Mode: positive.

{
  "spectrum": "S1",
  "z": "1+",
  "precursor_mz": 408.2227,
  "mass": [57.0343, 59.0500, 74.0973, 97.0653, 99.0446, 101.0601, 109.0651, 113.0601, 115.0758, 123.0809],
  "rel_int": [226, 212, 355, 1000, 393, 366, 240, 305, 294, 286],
  "assignment": ["C3H5O+", "C3H7O+", "", "C6H9O+", "C5H7O2+", "C5H9O2+", "C7H9O+", "C6H9O2+", "C6H11O2+", "C8H11O+"]
}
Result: Ion formula C18H34NO9+; adduct and structure open. tR 352 s.

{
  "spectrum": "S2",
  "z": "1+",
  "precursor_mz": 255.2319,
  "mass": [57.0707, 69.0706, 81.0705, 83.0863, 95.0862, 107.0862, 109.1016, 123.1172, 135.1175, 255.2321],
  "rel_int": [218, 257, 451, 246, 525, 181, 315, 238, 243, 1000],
  "assignment": ["C4H9+ loss of C12H22O2", "C5H9+ loss of C11H22O2", "C6H9+ loss of C10H22O2", "C6H11+ loss of C10H20O2", "C7H11+ loss of C9H20O2", "C8H11+ loss of C8H20O2", "C8H13+ loss of C8H18O2", "C9H15+ loss of C7H16O2", "C10H15+ loss of C6H16O2", "C16H31O2+ precursor"]
}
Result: Ion formula C16H31O2+; adduct and structure open. tR 363 s.

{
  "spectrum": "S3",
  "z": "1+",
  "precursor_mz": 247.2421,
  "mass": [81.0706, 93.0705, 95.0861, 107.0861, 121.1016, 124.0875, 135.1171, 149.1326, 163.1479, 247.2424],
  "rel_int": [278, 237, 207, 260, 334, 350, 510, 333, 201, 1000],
  "assignment": ["C6H9+ loss of C12H22", "C7H9+ loss of C11H22", "C7H11+ loss of C11H20", "C8H11+ loss of C10H20", "C9H13+ loss of C9H18", "", "C10H15+ loss of C8H16", "C11H17+ loss of C7H14", "C12H19+ loss of C6H12", "C18H31+ precursor"]
}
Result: Ion formula C18H31+; adduct and structure open. tR 401 s.

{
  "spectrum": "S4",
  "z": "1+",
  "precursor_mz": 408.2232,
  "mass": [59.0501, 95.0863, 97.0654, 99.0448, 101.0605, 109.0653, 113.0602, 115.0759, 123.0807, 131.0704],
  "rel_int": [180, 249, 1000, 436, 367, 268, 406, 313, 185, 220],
  "assignment": ["C3H7O+", "C7H11+", "C6H9O+", "C5H7O2+", "C5H9O2+", "C7H9O+", "C6H9O2+", "C6H11O2+", "C8H11O+", "C6H11O3+"]
}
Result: Ion C18H34NO9+, likely [M+NH4]+ of C18H30O9; structure open. tR 403 s.

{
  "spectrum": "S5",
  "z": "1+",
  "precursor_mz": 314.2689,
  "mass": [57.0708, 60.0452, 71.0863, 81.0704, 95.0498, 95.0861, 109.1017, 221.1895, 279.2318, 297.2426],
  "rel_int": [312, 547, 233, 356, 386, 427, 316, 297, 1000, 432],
  "assignment": ["C4H9+", "", "C5H11+", "C6H9+", "C6H7O+", "C7H11+", "C8H13+", "", "C18H31O2+ loss of H2O + NH3", "C18H33O3+ loss of NH3"]
}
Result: Ion formula C18H36NO3+; adduct and structure open. tR 404 s.

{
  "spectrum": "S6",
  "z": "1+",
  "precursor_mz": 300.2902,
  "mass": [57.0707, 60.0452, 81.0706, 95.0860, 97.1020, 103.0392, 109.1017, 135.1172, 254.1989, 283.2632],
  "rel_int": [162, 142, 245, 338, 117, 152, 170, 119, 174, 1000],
  "assignment": ["C4H9+", "", "C6H9+", "C7H11+", "C7H13+", "", "C8H13+ loss of C10H25NO2", "C10H15+ loss of C8H23NO2", "", "C18H35O2+ loss of NH3"]
}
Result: Ion C18H38NO2+, likely [M+NH4]+ of C18H34O2; structure open. tR 405 s.

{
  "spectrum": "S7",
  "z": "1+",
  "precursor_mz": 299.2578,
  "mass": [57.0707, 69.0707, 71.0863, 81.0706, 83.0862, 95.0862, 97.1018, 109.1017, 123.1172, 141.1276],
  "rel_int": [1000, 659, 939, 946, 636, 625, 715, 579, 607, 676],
  "assignment": ["C4H9+", "C5H9+", "C5H11+", "C6H9+", "C6H11+", "C7H11+", "C7H13+", "C8H13+ loss of C10H22O3", "C9H15+ loss of C9H20O3", "C9H17O+ loss of C9H18O2"]
}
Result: Ion formula C18H35O3+; adduct and structure open. tR 415 s.

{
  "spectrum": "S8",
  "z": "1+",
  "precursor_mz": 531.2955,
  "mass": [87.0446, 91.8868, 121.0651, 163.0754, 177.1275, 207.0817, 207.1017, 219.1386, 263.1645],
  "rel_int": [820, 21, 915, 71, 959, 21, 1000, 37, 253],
  "assignment": ["C4H7O2+", "", "C8H9O+", "C10H11O2+", "C12H17O+", "", "C12H15O3+", "", "C16H23O3+"]
}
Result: Ion formula C30H43O8+; adduct and structure open. Class: Benzene and substituted derivatives. tR 423 s.

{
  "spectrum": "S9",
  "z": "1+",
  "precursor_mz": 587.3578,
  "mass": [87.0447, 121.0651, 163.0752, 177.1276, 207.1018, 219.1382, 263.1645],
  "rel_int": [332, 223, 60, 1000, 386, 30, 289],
  "assignment": ["C4H7O2+", "C8H9O+", "C10H11O2+", "C12H17O+ (piece *Cc1cc(C)c(O)c(C(C)(C)C)c1)", "C12H15O3+", "C14H19O2+ (piece *C(=O)CCc1cc(C)c(O)c(C(C)(C)C)c1)", "C16H23O3+ (piece *CCOC(=O)CCc1cc(C)c(O)c(C(C)(C)C)c1)"]
}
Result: C34H50O8, [M+H]+, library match (level 2). SMILES Cc1cc(CCC(=O)OCCOCCOCCOC(=O)CCc2cc(C)c(O)c(C(C)(C)C)c2)cc(C(C)(C)C)c1O Stereochemistry is not determined. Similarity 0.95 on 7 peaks. tR 423 s.

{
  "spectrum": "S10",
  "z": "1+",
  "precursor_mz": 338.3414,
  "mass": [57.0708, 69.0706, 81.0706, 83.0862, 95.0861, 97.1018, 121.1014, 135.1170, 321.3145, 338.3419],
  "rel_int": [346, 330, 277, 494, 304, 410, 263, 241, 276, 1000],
  "assignment": ["C4H9+", "C5H9+", "C6H9+", "C6H11+", "C7H11+", "C7H13+", "C9H13+", "C10H15+", "", "C22H44NO+ precursor"]
}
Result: FA 22:1 amide, C22H43NO, [M+H]+ (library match). Compound class: fatty acid amide. tR 451 s.

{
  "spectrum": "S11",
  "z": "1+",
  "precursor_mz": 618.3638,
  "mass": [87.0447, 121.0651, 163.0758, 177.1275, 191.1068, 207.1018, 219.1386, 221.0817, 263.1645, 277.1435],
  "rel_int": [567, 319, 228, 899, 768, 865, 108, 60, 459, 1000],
  "assignment": ["C4H7O2+", "C8H9O+", "C10H11O2+", "C12H17O+", "C12H15O2+", "C12H15O3+", "C14H19O2+", "C12H13O4+", "C16H23O3+", "C16H21O4+"]
}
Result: Ion C34H52NO9+, likely [M+NH4]+ of C34H48O9; structure open. tR 454 s.

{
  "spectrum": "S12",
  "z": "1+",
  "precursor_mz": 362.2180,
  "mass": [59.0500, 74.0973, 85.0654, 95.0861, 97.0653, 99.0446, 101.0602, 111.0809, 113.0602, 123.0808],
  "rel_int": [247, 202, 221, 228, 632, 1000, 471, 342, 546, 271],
  "assignment": ["C3H7O+", "", "C5H9O+", "C7H11+", "C6H9O+", "C5H7O2+", "C5H9O2+", "C7H11O+", "C6H9O2+", "C8H11O+"]
}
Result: Ion formula C17H32NO7+; adduct and structure open. tR 489 s.

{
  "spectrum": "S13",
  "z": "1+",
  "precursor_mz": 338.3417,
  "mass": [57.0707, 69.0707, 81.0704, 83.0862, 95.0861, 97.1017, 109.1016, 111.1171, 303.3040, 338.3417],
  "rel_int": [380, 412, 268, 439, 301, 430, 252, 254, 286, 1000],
  "assignment": ["C4H9+", "C5H9+", "C6H9+", "C6H11+", "C7H11+", "C7H13+", "C8H13+", "C8H15+", "", "C22H44NO+ precursor"]
}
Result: [M+H]+ of FA 22:1 amide, C22H43NO; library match, given at the level the spectrum supports. Compound class: fatty acid amide. tR 495 s.

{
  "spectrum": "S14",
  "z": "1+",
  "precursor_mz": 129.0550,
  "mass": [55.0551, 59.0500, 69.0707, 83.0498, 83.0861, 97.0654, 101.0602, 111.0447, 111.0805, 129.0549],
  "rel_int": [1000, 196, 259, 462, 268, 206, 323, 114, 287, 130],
  "assignment": ["C4H7+ loss of C2H2O3", "C3H7O+ loss of C3H2O2", "", "C5H7O+ loss of CH2O2", "", "", "C5H9O2+ loss of CO", "C6H7O2+ loss of H2O", "", "C6H9O3+ precursor"]
}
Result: Ion formula C6H9O3+; adduct and structure open. Class: Lactones. tR 507 s.

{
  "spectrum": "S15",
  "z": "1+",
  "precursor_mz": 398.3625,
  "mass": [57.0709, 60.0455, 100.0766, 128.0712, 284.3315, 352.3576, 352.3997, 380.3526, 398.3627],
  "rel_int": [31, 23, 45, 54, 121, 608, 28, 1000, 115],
  "assignment": ["", "", "C5H10NO+", "C6H10NO2+", "C19H42N+ loss of C5H6O3", "C23H46NO+ loss of CH2O2", "", "C24H46NO2+ loss of H2O", "C24H48NO3+ precursor"]
}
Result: Ion C24H48NO3+, likely [M+H]+ of C24H47NO3; structure open. tR 521 s.
Chance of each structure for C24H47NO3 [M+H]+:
- CCCCCCCCCCCCCCCCCCN(C)C(=O)CCCC(=O)O (in silico): 23%
- something else: 77%

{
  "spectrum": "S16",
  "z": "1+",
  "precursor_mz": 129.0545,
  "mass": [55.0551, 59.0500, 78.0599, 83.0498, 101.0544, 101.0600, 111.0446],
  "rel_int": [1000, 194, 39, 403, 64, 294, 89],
  "assignment": ["C4H7+ loss of C2H2O3", "C3H7O+ loss of C3H2O2", "", "C5H7O+ loss of CH2O2", "", "C5H9O2+ loss of CO", "C6H7O2+ loss of H2O"]
}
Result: Ion formula C6H9O3+; adduct and structure open. Possibly formed in the source. tR 535 s.

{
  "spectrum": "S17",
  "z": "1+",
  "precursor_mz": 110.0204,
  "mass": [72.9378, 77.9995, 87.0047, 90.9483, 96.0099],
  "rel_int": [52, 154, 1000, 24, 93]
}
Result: Unassigned. tR 716 s.

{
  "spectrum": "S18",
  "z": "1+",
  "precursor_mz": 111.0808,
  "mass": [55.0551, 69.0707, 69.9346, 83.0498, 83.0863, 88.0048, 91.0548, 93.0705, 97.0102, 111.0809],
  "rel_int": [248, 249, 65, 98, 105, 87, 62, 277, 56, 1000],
  "assignment": ["C4H7+ loss of C3H4O", "C5H9+ loss of C2H2O", "", "C5H7O+ loss of C2H4", "C6H11+ loss of CO", "", "", "C7H9+ loss of H2O", "", "C7H11O+ precursor"]
}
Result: Ion formula C7H11O+; adduct and structure open. tR 745 s.
Chance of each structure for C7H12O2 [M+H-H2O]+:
- 2-heptenoic acid, CCCCC=CC(=O)O: 13%
- 5-propyloxolan-2-one, CCCC1CCC(=O)O1: 6%
- something else: 81%

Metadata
Study organism: Homo sapiens
Mass spectrometer: Q Exactive
Preparation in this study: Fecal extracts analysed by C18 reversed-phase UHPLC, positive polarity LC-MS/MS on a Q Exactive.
Method: C18 RP-UHPLC, positive LC-MS/MS, Q Exactive
Dataset: SEED - Hyperbaric Follow-Up Nov 2020
